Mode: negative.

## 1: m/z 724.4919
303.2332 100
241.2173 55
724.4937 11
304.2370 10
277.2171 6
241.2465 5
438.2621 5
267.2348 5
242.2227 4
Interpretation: C40H71NO8P-; most likely C40H72NO8P as [M-H]-. No structure assigned. Class: Glycerophospholipids. It comes off at 9.4 min. Energy setting: 30.
Peak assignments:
  241.2173 = C15H29O2-
  277.2171 = C18H29O2-
  303.2332 = C20H31O2-
  438.2621 = C20H41NO7P-
  724.4937 = precursor

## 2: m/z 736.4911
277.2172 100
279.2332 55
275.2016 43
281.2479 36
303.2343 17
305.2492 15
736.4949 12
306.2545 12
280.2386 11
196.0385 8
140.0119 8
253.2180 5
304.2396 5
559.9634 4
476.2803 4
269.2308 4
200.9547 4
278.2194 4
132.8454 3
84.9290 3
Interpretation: Fragments are those of a phosphatidylethanolamine. Mass fits PE 36:5, C41H72NO8P, as [M-H]-. It comes off at 9.2 min. Energy setting: 30.
Peak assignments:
  140.0119 = C2H7NO4P-
  196.0385 = C5H11NO5P-
  253.2180 = C16H29O2-
  275.2016 = C18H27O2-
  277.2172 = C18H29O2-
  279.2332 = C18H31O2-
  281.2479 = C18H33O2-
  305.2492 = C20H33O2-
  736.4949 = precursor

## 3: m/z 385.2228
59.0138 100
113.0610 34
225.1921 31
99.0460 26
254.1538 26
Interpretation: Ion formula C20H33O7-; adduct and structure open. It comes off at 9.9 min. Energy setting: 30.
Peak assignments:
  59.0138 = C2H3O2-
  99.0460 = C5H7O2-
  113.0610 = C6H9O2-

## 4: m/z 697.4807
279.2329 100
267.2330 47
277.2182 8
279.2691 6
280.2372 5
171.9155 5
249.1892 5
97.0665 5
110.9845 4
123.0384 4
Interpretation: C39H70O8P-; most likely C39H71O8P as [M-H]-. No structure assigned. It comes off at 9.5 min. Energy setting: 30.
Peak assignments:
  97.0665 = C6H9O-
  110.9845 = CH4O4P-
  267.2330 = C17H31O2-
  277.2182 = C18H29O2-
  279.2329 = C18H31O2-
  279.2691 = C19H35O-
Structure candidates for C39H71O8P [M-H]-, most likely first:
  44% CCCCCC=CCC=CCCCCCCCC(=O)OC(COC(=O)CCCCCCCC=CCCCCCCC)COP(=O)(O)OC
  7% CCC=CCC=CCC=CCCCCCCCCCC(=O)OC(COC(=O)CCCCCCCCCCCCCC)COP(=O)(O)OC
  4% CCCCC=CCC=CCCCCCCCC(=O)OC(COC(=O)CCCCCCCC=CCCCCCCCC)COP(=O)(O)OC
  45% other

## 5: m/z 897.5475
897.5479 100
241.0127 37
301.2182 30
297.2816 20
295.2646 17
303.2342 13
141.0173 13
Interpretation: Lipid: PI 39:5 (C48H83O13P, [M-H]-). Sum composition; the individual chains are not resolved. It comes off at 10.0 min. Energy setting: 30.
Peak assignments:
  241.0127 = C6H10O8P-
  295.2646 = C19H35O2-
  301.2182 = C20H29O2-
  897.5479 = precursor

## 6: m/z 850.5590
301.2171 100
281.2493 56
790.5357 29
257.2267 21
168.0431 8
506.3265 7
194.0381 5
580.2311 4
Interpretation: PC 18:1_20:5, C46H80NO8P, [M+HCOO]-; phosphatidylcholine by its class-specific fragments. It comes off at 9.5 min. Energy setting: 30.
Peak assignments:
  168.0431 = C4H11NO4P-
  257.2267 = C19H29-
  281.2493 = C18H33O2-
  301.2171 = C20H29O2-
  506.3265 = C25H49NO7P-

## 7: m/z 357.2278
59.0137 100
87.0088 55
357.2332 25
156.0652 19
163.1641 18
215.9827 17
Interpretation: Ion formula C19H33O6-; adduct and structure open. It comes off at 9.9 min. Energy setting: 30.
Peak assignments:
  59.0137 = C2H3O2-
  87.0088 = C3H3O3-

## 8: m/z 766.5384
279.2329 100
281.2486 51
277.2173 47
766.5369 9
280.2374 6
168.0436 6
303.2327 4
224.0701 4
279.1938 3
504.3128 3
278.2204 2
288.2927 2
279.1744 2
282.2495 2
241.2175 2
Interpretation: C43H77NO8P-; most likely C43H78NO8P as [M-H]-. No structure assigned. Class: Glycerophospholipids. It comes off at 10.0 min. Energy setting: 30.
Peak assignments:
  168.0436 = C4H11NO4P-
  224.0701 = C7H15NO5P-
  277.2173 = C18H29O2-
  279.2329 = C18H31O2-
  281.2486 = C18H33O2-
  303.2327 = C20H31O2-
  766.5369 = precursor
Structure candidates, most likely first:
  30% CCCCCC=CCC=CCCCCCCCC(=O)OCC(COP(=O)(O)OCCN(C)C)OC(=O)CCCCCCCC=CCC=CCCCCC as [M-H]-
  14% CCCCCC=CCC=CCCCCCCCC(=O)OCC(OC(=O)CCCCCCCC=CCC=CCCCCC)OP(=O)(O)OCC[N+](C)(C)C as [M-H]-
  56% other

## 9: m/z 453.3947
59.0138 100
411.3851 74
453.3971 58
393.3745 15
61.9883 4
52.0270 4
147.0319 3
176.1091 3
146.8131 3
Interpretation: Ion formula C28H53O4-; adduct and structure open. It comes off at 9.2 min. Energy setting: 30.
Peak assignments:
  59.0138 = C2H3O2-
  393.3745 = C26H49O2- (loss of C2H4O2)
  411.3851 = C26H51O3- (loss of C2H2O)
  453.3971 = precursor

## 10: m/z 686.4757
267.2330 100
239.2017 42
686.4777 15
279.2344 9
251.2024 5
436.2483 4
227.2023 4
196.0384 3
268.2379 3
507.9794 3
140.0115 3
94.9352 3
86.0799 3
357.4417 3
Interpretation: Lipid: PE 15:1_17:1 (C37H70NO8P, [M-H]-). It comes off at 10.0 min. Energy setting: 30.
Peak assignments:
  239.2017 = C15H27O2-
  251.2024 = C16H27O2-
  267.2330 = C17H31O2-
  686.4777 = precursor

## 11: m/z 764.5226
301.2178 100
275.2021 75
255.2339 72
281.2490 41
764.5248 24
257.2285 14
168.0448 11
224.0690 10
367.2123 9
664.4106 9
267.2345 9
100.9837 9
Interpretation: C43H75NO8P-; most likely C43H76NO8P as [M-H]-. No structure assigned. It comes off at 9.1 min. Energy setting: 30.
Peak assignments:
  168.0448 = C11H6NO-
  224.0690 = C7H15NO5P-
  255.2339 = C16H31O2-
  257.2285 = C19H29-
  275.2021 = C18H27O2-
  281.2490 = C18H33O2-
  301.2178 = C20H29O2-
  764.5248 = precursor
Structure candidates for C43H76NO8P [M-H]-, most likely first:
  30% CCC=CCC=CCC=CCC=CCCCCC(=O)OC(COC(=O)CCCCCCCCCC=CCCCCCC)COP(=O)(O)OCCN(C)C
  70% other

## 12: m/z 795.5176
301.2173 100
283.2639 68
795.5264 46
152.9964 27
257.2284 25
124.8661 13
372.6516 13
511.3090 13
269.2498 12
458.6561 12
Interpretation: Lipid: PG 18:0_20:5 (C44H77O10P, [M-H]-). It comes off at 9.8 min. Energy setting: 30.
Peak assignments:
  152.9964 = C3H6O5P-
  257.2284 = C19H29-
  283.2639 = C18H35O2-
  301.2173 = C20H29O2-
  795.5264 = precursor

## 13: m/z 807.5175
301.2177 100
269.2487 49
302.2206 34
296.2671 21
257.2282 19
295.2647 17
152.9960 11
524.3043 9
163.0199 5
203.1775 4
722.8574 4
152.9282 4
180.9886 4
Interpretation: PG 19:1_20:5, C45H77O10P, [M-H]-; phosphatidylglycerol (or its isomer BMP) by its class-specific fragments. Double-bond positions are not determined. It comes off at 9.1 min. Energy setting: 30.
Peak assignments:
  152.9960 = C3H6O5P-
  257.2282 = C19H29-
  269.2487 = C17H33O2-
  295.2647 = C19H35O2-
  301.2177 = C20H29O2-

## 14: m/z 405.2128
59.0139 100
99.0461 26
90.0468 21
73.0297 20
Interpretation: Ion formula C19H33O9-; adduct and structure open. It comes off at 9.5 min. Energy setting: 30.
Peak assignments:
  59.0139 = C2H3O2-
  73.0297 = C3H5O2-
  90.0468 = C7H6-•
  99.0461 = C5H7O2-

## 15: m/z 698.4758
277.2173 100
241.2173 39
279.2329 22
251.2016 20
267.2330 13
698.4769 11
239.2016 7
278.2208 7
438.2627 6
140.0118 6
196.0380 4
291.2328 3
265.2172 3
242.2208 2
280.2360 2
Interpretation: Head-group and chain ions give phosphatidylethanolamine: PE 15:0_18:3, C38H70NO8P, [M-H]-. It comes off at 9.2 min. Energy setting: 30.
Peak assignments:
  140.0118 = C2H7NO4P-
  239.2016 = C15H27O2-
  241.2173 = C15H29O2-
  251.2016 = C16H27O2-
  267.2330 = C17H31O2-
  277.2173 = C18H29O2-
  279.2329 = C18H31O2-
  438.2627 = C20H41NO7P-
  698.4769 = precursor

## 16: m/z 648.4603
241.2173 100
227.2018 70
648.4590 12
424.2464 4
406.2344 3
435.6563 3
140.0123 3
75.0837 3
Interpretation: Level 3: PE 14:0_15:0 | C34H68NO8P | [M-H]-. Branching and the place of the chain on the backbone are not determined. It comes off at 9.6 min. Energy setting: 30.
Peak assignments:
  227.2018 = C14H27O2-
  241.2173 = C15H29O2-
  424.2464 = C19H39NO7P-
  648.4590 = precursor

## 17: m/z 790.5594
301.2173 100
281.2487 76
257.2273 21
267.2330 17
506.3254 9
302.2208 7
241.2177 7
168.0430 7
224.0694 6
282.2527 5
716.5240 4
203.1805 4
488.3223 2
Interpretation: Ion formula C42H81NO10P-; adduct and structure open. It comes off at 9.9 min. Energy setting: 30.
Peak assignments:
  168.0430 = C4H11NO4P-
  224.0694 = C7H15NO5P-
  241.2177 = C15H29O2-
  257.2273 = C19H29-
  267.2330 = C17H31O2-
  281.2487 = C18H33O2-
  301.2173 = C20H29O2-
  506.3254 = C25H49NO7P-

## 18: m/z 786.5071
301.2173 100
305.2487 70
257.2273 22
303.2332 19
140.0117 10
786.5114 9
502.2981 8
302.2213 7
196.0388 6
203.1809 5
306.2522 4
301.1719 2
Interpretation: Level 3: PE 20:3_20:5 | C45H74NO8P | [M-H]-. It comes off at 9.1 min. Energy setting: 30.
Peak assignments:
  140.0117 = C2H7NO4P-
  196.0388 = C5H11NO5P-
  203.1809 = C15H23-
  257.2273 = C19H29-
  301.2173 = C20H29O2-
  303.2332 = C20H31O2-
  305.2487 = C20H33O2-
  786.5114 = precursor

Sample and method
Instrument: Thermo Orbitrap ID-X Tribrid
Sample: run type: pooled QC; method: negative mode lipidomics, C18; chromatography: Reversed phase; Thermo Accucore Vanquish C18+ UHPLC (100 x 2.1mm, 1.5um); material: Worms
Project: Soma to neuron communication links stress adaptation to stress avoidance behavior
